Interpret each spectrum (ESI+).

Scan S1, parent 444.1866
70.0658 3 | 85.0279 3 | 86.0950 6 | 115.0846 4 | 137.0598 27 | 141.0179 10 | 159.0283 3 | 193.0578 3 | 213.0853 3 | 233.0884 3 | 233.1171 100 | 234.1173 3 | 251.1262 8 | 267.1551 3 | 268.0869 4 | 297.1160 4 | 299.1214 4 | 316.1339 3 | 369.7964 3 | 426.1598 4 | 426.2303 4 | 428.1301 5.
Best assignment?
Likely formula C20H26O10 ([M+NH4]+, ion C20H30NO10+). Class: Organooxygen compounds. (p = 0.94).
Peak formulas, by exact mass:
- 233.1171 C14H17O3+
- 141.0179 C6H5O4+
- 137.0598 C8H9O2+
Chance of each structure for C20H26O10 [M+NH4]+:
- delta-CEHC glucuronide, Cc1cc(OC2OC(C(=O)O)C(O)C(O)C2O)cc2c1OC(C)(CCC(=O)O)CC2, p=19%
- none of these, p=81%

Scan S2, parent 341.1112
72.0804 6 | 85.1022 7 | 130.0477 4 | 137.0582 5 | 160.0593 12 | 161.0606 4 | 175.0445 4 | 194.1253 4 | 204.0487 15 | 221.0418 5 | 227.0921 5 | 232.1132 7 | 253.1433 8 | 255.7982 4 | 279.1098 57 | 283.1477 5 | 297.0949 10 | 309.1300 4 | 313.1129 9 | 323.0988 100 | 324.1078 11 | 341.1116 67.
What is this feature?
Likely formula C16H18N2O5 ([M+Na]+, ion C16H18N2NaO5+). Another ion of the same compound would help confirm this. (p = 0.92).
Peak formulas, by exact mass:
- 341.1116 C16H18N2NaO5+ precursor
- 324.1078 C16H17N2NaO4+•
- 323.0988 C16H16N2NaO4+ loss of H2O
- 279.1098 C15H16N2NaO2+ loss of CH2O3
- 227.0921 C11H15O5+
- 221.0418 C9H10NaO5+
- 160.0593 C6H10NO4+
- 130.0477 C3H9NNaO3+
- 72.0804 C4H10N+

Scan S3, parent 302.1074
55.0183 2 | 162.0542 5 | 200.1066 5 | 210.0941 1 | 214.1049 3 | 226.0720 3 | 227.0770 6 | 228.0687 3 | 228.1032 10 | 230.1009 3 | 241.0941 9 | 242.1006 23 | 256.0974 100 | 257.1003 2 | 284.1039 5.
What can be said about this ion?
Unknown.

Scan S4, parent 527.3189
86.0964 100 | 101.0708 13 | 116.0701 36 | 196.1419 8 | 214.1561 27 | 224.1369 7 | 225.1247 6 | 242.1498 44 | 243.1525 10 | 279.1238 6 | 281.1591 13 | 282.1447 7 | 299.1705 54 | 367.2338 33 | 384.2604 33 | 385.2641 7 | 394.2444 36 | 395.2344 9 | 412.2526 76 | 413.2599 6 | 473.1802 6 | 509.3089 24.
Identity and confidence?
Likely formula C24H42N6O7 ([M+H]+, ion C24H43N6O7+). Class: Polypeptides. (p = 0.98).
Peak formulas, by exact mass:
- 509.3089 C24H41N6O6+ loss of H2O
- 394.2444 C19H32N5O4+
- 384.2604 C18H34N5O4+
- 367.2338 C18H31N4O4+
- 299.1705 C13H23N4O4+
- 282.1447 C13H20N3O4+
- 281.1591 C12H25O7+
- 279.1238 C16H15N4O+
- 242.1498 C11H20N3O3+
- 116.0701 C5H10NO2+
- 101.0708 C4H9N2O+
- 86.0964 C5H12N+

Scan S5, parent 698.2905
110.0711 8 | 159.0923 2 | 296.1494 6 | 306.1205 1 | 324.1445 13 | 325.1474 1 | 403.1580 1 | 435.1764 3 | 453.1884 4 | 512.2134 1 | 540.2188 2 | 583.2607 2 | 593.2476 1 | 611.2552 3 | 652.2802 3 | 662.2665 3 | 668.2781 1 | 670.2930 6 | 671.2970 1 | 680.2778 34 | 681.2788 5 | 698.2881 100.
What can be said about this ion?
Likely formula C31H39N9O10 ([M+H]+, ion C31H40N9O10+). Class: Carboxylic acids and derivatives. (p = 0.93).
Peak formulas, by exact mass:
- 698.2881 C31H40N9O10+ precursor
- 680.2778 C31H38N9O9+ loss of H2O
- 670.2930 C30H40N9O9+ loss of CO
- 662.2665 C31H36N9O8+ loss of 2 H2O
- 652.2802 C30H38N9O8+ loss of CH2O2
- 611.2552 C28H35N8O8+ loss of C3H5NO2
- 583.2607 C27H35N8O7+
- 540.2188 C25H30N7O7+
- 159.0923 C10H11N2+
- 110.0711 C5H8N3+
Chance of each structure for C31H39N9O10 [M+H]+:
- CC1NC(=O)C(CO)NC(=O)C(Cc2cnc[nH]2)NC(=O)C(Cc2c[nH]c3ccccc23)NC(=O)C(CCC(=O)O)NC(=O)C(CO)NC1=O (in silico), p=5%
- CC1NC(=O)C(CO)NC(=O)C(CCC(=O)O)NC(=O)C(Cc2c[nH]c3ccccc23)NC(=O)C(Cc2cnc[nH]2)NC(=O)C(CO)NC1=O (in silico), p=5%
- none of these, p=90%

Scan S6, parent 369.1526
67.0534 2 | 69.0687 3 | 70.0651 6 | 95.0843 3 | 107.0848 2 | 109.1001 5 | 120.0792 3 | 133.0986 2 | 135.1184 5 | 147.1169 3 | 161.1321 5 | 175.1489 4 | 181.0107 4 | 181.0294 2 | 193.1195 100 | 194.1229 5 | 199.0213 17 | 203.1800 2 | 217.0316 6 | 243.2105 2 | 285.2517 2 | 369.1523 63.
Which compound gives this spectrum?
Likely formula C16H26O8 ([M+Na]+, ion C16H26NaO8+). (p = 0.90).
Peak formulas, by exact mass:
- 369.1523 C16H26NaO8+ precursor
- 217.0316 C6H10NaO7+
- 199.0213 C6H8NaO6+
- 193.1195 C10H18NaO2+
- 161.1321 C12H17+
- 109.1001 C8H13+

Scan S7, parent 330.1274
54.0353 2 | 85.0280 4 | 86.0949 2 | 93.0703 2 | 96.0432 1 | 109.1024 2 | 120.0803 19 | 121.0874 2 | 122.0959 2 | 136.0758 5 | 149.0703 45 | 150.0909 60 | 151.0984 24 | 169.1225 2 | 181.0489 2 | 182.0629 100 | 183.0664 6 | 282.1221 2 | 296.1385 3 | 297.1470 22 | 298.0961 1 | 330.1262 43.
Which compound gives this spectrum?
Level 3: C17H19N3O2S | [M+H]+ | Ufiprazole or isomer | COc1ccc2nc(SCc3ncc(C)c(OC)c3C)[nH]c2c1. (Organoheterocyclic compounds > Benzimidazoles). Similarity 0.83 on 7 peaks.
Peak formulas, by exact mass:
- 330.1262 C17H20N3O2S+ precursor
- 297.1470 C17H19N3O2+•
- 182.0629 C9H12NOS+
- 151.0984 C9H13NO+•
- 150.0909 C9H12NO+
- 149.0703 C8H9N2O+
- 136.0758 C8H10NO+
- 120.0803 C8H10N+

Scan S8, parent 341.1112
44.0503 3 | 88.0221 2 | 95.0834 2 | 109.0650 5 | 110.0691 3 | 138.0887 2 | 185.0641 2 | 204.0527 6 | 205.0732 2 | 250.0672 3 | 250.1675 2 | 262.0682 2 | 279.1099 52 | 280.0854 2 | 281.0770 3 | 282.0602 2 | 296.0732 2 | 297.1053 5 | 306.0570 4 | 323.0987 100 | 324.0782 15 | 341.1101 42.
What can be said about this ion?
Composition C16H18N2NaO5+; not identified further. Another ion of the same compound would help confirm this. (p = 0.95).
Peak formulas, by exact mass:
- 341.1101 C16H18N2NaO5+ precursor
- 323.0987 C16H16N2NaO4+ loss of H2O
- 279.1099 C15H16N2NaO2+ loss of CH2O3
- 109.0650 C7H9O+

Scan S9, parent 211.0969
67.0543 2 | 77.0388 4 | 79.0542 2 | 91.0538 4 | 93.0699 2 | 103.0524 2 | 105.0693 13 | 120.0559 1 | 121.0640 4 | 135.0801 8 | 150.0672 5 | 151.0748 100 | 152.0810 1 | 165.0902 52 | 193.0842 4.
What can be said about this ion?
Likely formula C11H14O4 ([M+H]+, ion C11H15O4+). Class: Phenylpropanoic acids. (p = 0.96).
Peak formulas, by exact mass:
- 165.0902 C10H13O2+ loss of CH2O2
- 151.0748 C9H11O2+ loss of C2H4O2
- 135.0801 C9H11O+ loss of C2H4O3
- 105.0693 C8H9+
- 91.0538 C7H7+
Chance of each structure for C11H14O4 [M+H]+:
- 3-(3,5-dimethoxyphenyl)propanoic acid, COc1cc(CCC(=O)O)cc(OC)c1, p=38%
- none of these, p=62%

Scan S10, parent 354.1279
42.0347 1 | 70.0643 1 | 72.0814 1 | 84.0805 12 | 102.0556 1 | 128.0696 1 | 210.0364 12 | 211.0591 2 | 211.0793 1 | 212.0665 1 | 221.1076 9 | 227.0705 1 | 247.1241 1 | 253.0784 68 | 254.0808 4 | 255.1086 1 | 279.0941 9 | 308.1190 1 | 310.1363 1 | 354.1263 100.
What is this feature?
Likely formula C19H19N3O2S ([M+H]+, ion C19H20N3O2S+). Class: Benzothiazepines. (p = 0.99).
Peak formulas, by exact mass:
- 354.1263 C19H20N3O2S+ precursor
- 279.0941 C17H15N2S+ loss of C2H5NO2
- 253.0784 C15H13N2S+
- 221.1076 C15H13N2+
- 210.0364 C13H8NS+
- 84.0805 C5H10N+
Chance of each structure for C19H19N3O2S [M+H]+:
- O=C(O)CN1CCN(C2=Nc3ccccc3Sc3ccccc32)CC1 (in silico), p=20%
- none of these, p=80%

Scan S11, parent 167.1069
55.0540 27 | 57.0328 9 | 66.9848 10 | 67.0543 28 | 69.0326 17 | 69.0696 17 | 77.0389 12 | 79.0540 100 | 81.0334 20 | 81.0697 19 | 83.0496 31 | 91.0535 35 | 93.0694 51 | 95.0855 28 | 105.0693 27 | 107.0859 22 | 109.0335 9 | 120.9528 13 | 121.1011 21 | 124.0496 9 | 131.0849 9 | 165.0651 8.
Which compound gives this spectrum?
Likely formula C10H14O2 ([M+H]+, ion C10H15O2+). (p = 0.75).
Peak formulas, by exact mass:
- 131.0849 C10H11+ loss of 2 H2O
- 121.1011 C9H13+ loss of CH2O2
- 107.0859 C8H11+ loss of C2H4O2
- 105.0693 C8H9+ loss of C2H6O2
- 95.0855 C7H11+ loss of C3H4O2
- 93.0694 C7H9+ loss of C3H6O2
- 91.0535 C7H7+ loss of C3H8O2
- 83.0496 C5H7O+ loss of C5H8O
- 81.0697 C6H9+ loss of C4H6O2
- 81.0334 C5H5O+ loss of C5H10O
- 79.0540 C6H7+ loss of C4H8O2
- 77.0389 C6H5+ loss of C4H10O2
- 69.0696 C5H9+ loss of C5H6O2
- 69.0326 C4H5O+ loss of C6H10O
- 67.0543 C5H7+
- 57.0328 C3H5O+
- 55.0540 C4H7+

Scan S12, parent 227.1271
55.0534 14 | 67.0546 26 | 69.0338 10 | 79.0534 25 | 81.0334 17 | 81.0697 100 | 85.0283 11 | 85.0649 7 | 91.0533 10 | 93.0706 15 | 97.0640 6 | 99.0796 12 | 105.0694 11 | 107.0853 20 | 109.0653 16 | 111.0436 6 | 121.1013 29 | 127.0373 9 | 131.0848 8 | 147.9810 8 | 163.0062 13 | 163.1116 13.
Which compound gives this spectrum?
Likely formula C12H18O4 ([M+H]+, ion C12H19O4+). (p = 0.75).
Peak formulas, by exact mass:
- 163.1116 C11H15O+ loss of CH2O2 + H2O
- 131.0848 C10H11+ loss of C2H8O4
- 121.1013 C9H13+
- 111.0436 C6H7O2+
- 109.0653 C7H9O+
- 107.0853 C8H11+
- 105.0694 C8H9+
- 99.0796 C6H11O+
- 97.0640 C6H9O+
- 93.0706 C7H9+
- 91.0533 C7H7+
- 85.0649 C5H9O+
- 85.0283 C4H5O2+
- 81.0697 C6H9+
- 81.0334 C5H5O+
- 79.0534 C6H7+
- 69.0338 C4H5O+
- 67.0546 C5H7+
- 55.0534 C4H7+

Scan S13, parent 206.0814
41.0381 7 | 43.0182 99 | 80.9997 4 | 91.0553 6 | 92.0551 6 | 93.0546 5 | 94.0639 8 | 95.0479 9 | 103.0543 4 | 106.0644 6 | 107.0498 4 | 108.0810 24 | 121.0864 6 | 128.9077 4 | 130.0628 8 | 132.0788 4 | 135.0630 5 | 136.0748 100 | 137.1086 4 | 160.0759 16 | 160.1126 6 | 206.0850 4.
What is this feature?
Composition C11H12NO3+; not identified further. (p = 0.98).
Peak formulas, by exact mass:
- 160.0759 C10H10NO+ loss of CH2O2
- 136.0748 C8H10NO+ loss of C3H2O2
- 108.0810 C7H10N+ loss of C4H2O3
- 106.0644 C7H8N+
- 103.0543 C8H7+
- 43.0182 C2H3O+
- 41.0381 C3H5+
Chance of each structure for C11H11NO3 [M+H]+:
- N-(4-acetylphenyl)-2-oxopropanamide, CC(=O)C(=O)Nc1ccc(C(C)=O)cc1, p=10%
- none of these, p=90%

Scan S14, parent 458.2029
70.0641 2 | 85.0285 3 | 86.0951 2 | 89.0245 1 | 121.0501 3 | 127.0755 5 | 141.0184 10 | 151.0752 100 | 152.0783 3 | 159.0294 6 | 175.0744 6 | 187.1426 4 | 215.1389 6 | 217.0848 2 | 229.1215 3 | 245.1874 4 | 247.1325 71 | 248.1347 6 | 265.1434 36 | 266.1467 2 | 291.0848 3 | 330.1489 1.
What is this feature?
Likely formula C21H28O10 ([M+NH4]+, ion C21H32NO10+). Class: Organooxygen compounds. (p = 0.99).
Peak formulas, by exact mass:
- 265.1434 C15H21O4+
- 247.1325 C15H19O3+
- 175.0744 C11H11O2+
- 159.0294 C6H7O5+
- 151.0752 C9H11O2+
- 141.0184 C6H5O4+
- 127.0755 C7H11O2+
Chance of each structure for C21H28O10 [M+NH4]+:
- gamma-CEHC glucuronide, Cc1c(OC2OC(C(=O)O)C(O)C(O)C2O)cc2c(c1C)OC(C)(CCC(=O)O)CC2, p=45%
- none of these, p=55%

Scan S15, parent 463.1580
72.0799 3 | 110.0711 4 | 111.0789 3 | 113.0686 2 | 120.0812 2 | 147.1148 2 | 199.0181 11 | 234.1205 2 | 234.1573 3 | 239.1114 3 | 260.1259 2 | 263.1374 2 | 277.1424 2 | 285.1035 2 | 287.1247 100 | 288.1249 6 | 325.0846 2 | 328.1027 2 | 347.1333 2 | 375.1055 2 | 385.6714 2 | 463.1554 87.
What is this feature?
Likely formula C21H28O10 ([M+Na]+, ion C21H28NaO10+). (p = 0.93).
Peak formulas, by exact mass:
- 463.1554 C21H28NaO10+ precursor
- 287.1247 C15H20NaO4+
Chance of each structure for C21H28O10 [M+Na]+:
- gamma-CEHC glucuronide, Cc1c(OC2OC(C(=O)O)C(O)C(O)C2O)cc2c(c1C)OC(C)(CCC(=O)O)CC2, p=44%
- none of these, p=56%

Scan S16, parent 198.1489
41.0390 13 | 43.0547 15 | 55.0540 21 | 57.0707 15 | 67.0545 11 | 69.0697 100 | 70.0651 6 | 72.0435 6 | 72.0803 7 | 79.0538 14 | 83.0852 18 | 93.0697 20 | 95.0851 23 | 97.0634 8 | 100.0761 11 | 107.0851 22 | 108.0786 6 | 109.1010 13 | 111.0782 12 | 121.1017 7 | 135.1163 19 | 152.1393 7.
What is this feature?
Composition C11H20NO2+; not identified further. (p = 0.99).
Peak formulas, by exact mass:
- 135.1163 C10H15+ loss of CH5NO2
- 121.1017 C9H13+ loss of C2H7NO2
- 109.1010 C8H13+ loss of C3H7NO2
- 107.0851 C8H11+ loss of C3H9NO2
- 100.0761 C5H10NO+ loss of C6H10O
- 95.0851 C7H11+
- 93.0697 C7H9+
- 83.0852 C6H11+
- 79.0538 C6H7+
- 72.0803 C4H10N+
- 72.0435 C3H6NO+
- 70.0651 C4H8N+
- 69.0697 C5H9+
- 67.0545 C5H7+
- 57.0707 C4H9+
- 55.0540 C4H7+
- 43.0547 C3H7+
- 41.0390 C3H5+
Chance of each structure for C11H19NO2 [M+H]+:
- azacyclododecane-2,12-dione, O=C1CCCCCCCCCC(=O)N1, p=13%
- none of these, p=87%

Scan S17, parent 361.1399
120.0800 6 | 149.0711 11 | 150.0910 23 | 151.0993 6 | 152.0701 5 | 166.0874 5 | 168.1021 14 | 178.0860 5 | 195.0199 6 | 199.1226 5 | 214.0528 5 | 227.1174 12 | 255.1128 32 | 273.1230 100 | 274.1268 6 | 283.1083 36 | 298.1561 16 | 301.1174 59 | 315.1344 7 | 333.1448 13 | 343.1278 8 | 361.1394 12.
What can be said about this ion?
Likely formula C18H20N2O6 ([M+H]+, ion C18H21N2O6+). (p = 0.94).
Peak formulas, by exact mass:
- 361.1394 C18H21N2O6+ precursor
- 343.1278 C18H19N2O5+ loss of H2O
- 333.1448 C17H21N2O5+ loss of CO
- 315.1344 C17H19N2O4+ loss of CH2O2
- 301.1174 C16H17N2O4+ loss of C2H4O2
- 283.1083 C16H15N2O3+ loss of C2H6O3
- 273.1230 C15H17N2O3+ loss of C3H4O3
- 255.1128 C15H15N2O2+
- 227.1174 C14H15N2O+
- 199.1226 C13H15N2+
- 178.0860 C10H12NO2+
- 168.1021 C9H14NO2+
- 152.0701 C8H10NO2+
- 150.0910 C9H12NO+
- 149.0711 C8H9N2O+
- 120.0800 C8H10N+
Chance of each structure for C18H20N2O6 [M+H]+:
- CC1=C(CCC(=O)O)C(=Cc2[nH]c(C=O)c(C)c2CCC(=O)O)NC1=O (in silico), p=9%
- Cc1c(-c2[nH]c(C=O)c(CCC(=O)O)c2C)[nH]c(C=O)c1CCC(=O)O (in silico), p=3%
- Cc1c(C=O)[nH]c(-c2[nH]c(C=O)c(C)c2CCC(=O)O)c1CCC(=O)O (in silico), p=3%
- none of these, p=85%

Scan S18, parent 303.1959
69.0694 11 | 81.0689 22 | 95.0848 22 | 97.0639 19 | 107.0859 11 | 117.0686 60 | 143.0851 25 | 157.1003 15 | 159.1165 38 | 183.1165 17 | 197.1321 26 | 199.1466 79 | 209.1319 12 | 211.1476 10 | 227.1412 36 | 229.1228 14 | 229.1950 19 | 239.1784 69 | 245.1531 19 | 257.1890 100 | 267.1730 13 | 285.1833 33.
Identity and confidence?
Composition C19H27O3+; not identified further. (p = 1.00).
Peak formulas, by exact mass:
- 285.1833 C19H25O2+ loss of H2O
- 267.1730 C19H23O+ loss of 2 H2O
- 257.1890 C18H25O+ loss of CH2O2
- 245.1531 C16H21O2+ loss of C3H6O
- 239.1784 C18H23+ loss of CH2O2 + H2O
- 229.1950 C17H25+ loss of C2H2O3
- 229.1228 C15H17O2+ loss of C4H10O
- 211.1476 C16H19+ loss of C3H8O3
- 209.1319 C16H17+ loss of C3H10O3
- 197.1321 C15H17+
- 183.1165 C14H15+
- 159.1165 C12H15+
- 157.1003 C12H13+
- 143.0851 C11H11+
- 107.0859 C8H11+
- 97.0639 C6H9O+
- 95.0848 C7H11+
- 81.0689 C6H9+
- 69.0694 C5H9+

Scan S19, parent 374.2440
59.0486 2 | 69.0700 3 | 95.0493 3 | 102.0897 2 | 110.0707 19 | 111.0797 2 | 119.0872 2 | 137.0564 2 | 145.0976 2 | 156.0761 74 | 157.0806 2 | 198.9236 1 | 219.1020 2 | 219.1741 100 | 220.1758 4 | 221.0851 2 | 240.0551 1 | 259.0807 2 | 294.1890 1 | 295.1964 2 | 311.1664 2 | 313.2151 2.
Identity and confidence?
Likely formula C21H31N3O3 ([M+H]+, ion C21H32N3O3+). Class: Carboxylic acids and derivatives. (p = 0.96).
Peak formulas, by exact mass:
- 219.1741 C15H23O+
- 156.0761 C6H10N3O2+
- 110.0707 C5H8N3+
Chance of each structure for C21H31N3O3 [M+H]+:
- CC(C)(C)c1cc(CNC(Cc2cnc[nH]2)C(=O)O)cc(C(C)(C)C)c1O (in silico), p=20%
- none of these, p=80%

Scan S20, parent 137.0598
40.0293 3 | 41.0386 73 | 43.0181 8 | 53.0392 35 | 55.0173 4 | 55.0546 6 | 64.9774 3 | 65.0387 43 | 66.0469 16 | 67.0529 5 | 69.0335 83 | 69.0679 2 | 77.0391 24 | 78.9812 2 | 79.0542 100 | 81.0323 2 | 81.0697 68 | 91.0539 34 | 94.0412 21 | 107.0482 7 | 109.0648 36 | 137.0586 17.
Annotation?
Composition C8H9O2+; not identified further. (p = 1.00).
Peak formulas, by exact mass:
- 137.0586 C8H9O2+ precursor
- 109.0648 C7H9O+ loss of CO
- 107.0482 C7H7O+ loss of CH2O
- 94.0412 C6H6O+•
- 91.0539 C7H7+ loss of CH2O2
- 81.0697 C6H9+ loss of C2O2
- 79.0542 C6H7+ loss of C2H2O2
- 77.0391 C6H5+ loss of C2H4O2
- 69.0335 C4H5O+ loss of C4H4O
- 65.0387 C5H5+ loss of C3H4O2
- 55.0546 C4H7+ loss of C4H2O2
- 53.0392 C4H5+ loss of C4H4O2
- 43.0181 C2H3O+ loss of C6H6O
- 41.0386 C3H5+ loss of C5H4O2

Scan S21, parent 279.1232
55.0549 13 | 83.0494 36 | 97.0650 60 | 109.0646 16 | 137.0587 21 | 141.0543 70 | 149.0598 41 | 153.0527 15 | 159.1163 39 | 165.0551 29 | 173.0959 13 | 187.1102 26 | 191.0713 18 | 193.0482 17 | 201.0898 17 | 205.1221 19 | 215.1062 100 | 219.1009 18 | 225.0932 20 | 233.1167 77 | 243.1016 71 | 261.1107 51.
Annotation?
Composition C15H19O5+; not identified further. (p = 1.00).
Peak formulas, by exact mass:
- 261.1107 C15H17O4+ loss of H2O
- 243.1016 C15H15O3+ loss of 2 H2O
- 233.1167 C14H17O3+ loss of CH2O2
- 219.1009 C13H15O3+ loss of C2H4O2
- 215.1062 C14H15O2+ loss of CH2O2 + H2O
- 205.1221 C13H17O2+ loss of C2H2O3
- 201.0898 C13H13O2+ loss of C2H6O3
- 173.0959 C12H13O+
- 165.0551 C9H9O3+
- 159.1163 C12H15+
- 149.0598 C9H9O2+
- 141.0543 C7H9O3+
- 137.0587 C8H9O2+
- 109.0646 C7H9O+
- 97.0650 C6H9O+
- 83.0494 C5H7O+
- 55.0549 C4H7+

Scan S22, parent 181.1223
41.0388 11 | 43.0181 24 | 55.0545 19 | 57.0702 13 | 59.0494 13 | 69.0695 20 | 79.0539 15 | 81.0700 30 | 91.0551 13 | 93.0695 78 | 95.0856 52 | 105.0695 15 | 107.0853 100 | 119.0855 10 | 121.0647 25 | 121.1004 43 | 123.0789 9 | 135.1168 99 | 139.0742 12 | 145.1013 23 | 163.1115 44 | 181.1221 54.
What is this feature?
[M+H]+, C11H16O2, C1(=O)C=C2C(C)(C)CCCC2(C)O1, Dihydroactinidiolide [level 2]. (Organoheterocyclic compounds / Benzofurans).
Peak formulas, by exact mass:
- 181.1221 C11H17O2+ precursor
- 163.1115 C11H15O+ loss of H2O
- 145.1013 C11H13+ loss of 2 H2O
- 139.0742 C8H11O2+ loss of C3H6
- 135.1168 C10H15+ loss of CH2O2
- 121.1004 C9H13+ loss of C2H4O2
- 121.0647 C8H9O+ loss of C3H8O
- 119.0855 C9H11+ loss of C2H6O2
- 107.0853 C8H11+ loss of C3H6O2
- 105.0695 C8H9+ loss of C3H8O2
- 95.0856 C7H11+ loss of C4H6O2
- 93.0695 C7H9+ loss of C4H8O2
- 81.0700 C6H9+
- 79.0539 C6H7+
- 69.0695 C5H9+
- 59.0494 C3H7O+
- 57.0702 C4H9+
- 55.0545 C4H7+
- 43.0181 C2H3O+
- 41.0388 C3H5+

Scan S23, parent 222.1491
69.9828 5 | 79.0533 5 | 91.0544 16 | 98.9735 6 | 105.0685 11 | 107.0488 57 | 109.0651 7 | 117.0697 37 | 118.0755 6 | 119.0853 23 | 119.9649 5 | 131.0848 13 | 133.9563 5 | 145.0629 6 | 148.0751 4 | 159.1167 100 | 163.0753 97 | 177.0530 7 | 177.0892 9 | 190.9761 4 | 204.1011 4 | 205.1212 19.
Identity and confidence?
Composition C13H20NO2+; not identified further. Class: Phenylpropanoic acids. (p = 1.00).
Peak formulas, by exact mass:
- 205.1212 C13H17O2+ loss of NH3
- 163.0753 C10H11O2+ loss of C3H9N
- 159.1167 C12H15+ loss of CH5NO2
- 131.0848 C10H11+ loss of C3H9NO2
- 119.0853 C9H11+
- 117.0697 C9H9+
- 109.0651 C7H9O+
- 107.0488 C7H7O+
- 91.0544 C7H7+
- 79.0533 C6H7+

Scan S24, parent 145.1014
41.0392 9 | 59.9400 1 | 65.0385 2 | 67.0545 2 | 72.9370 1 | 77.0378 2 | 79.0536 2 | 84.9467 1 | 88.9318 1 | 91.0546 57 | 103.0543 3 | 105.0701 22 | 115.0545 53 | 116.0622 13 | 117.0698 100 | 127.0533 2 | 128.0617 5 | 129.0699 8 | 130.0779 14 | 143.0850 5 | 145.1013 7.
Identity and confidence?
Composition C11H13+; not identified further. (p = 1.00).
Peak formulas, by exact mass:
- 145.1013 C11H13+ precursor
- 130.0779 C10H10+•
- 129.0699 C10H9+ loss of CH4
- 117.0698 C9H9+ loss of C2H4
- 116.0622 C9H8+•
- 115.0545 C9H7+ loss of C2H6
- 105.0701 C8H9+ loss of C3H4
- 91.0546 C7H7+ loss of C4H6
- 41.0392 C3H5+

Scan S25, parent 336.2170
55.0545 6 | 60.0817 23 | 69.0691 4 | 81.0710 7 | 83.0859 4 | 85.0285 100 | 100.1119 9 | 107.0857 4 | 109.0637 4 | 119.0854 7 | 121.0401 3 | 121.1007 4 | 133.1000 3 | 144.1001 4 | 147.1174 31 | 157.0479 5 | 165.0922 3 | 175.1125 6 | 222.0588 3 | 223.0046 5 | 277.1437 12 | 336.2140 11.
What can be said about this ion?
Composition C19H30NO4+; not identified further. Class: Fatty Acyls. (p = 1.00).
Peak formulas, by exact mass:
- 336.2140 C19H30NO4+ precursor
- 277.1437 C16H21O4+ loss of C3H9N
- 147.1174 C11H15+
- 121.1007 C9H13+
- 119.0854 C9H11+
- 109.0637 C7H9O+
- 107.0857 C8H11+
- 100.1119 C6H14N+
- 85.0285 C4H5O2+
- 55.0545 C4H7+

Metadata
Species: Homo sapiens
Instrument: 6545 Q-TOF LC/MS
Run details: dose: 40 uL injection
Dataset: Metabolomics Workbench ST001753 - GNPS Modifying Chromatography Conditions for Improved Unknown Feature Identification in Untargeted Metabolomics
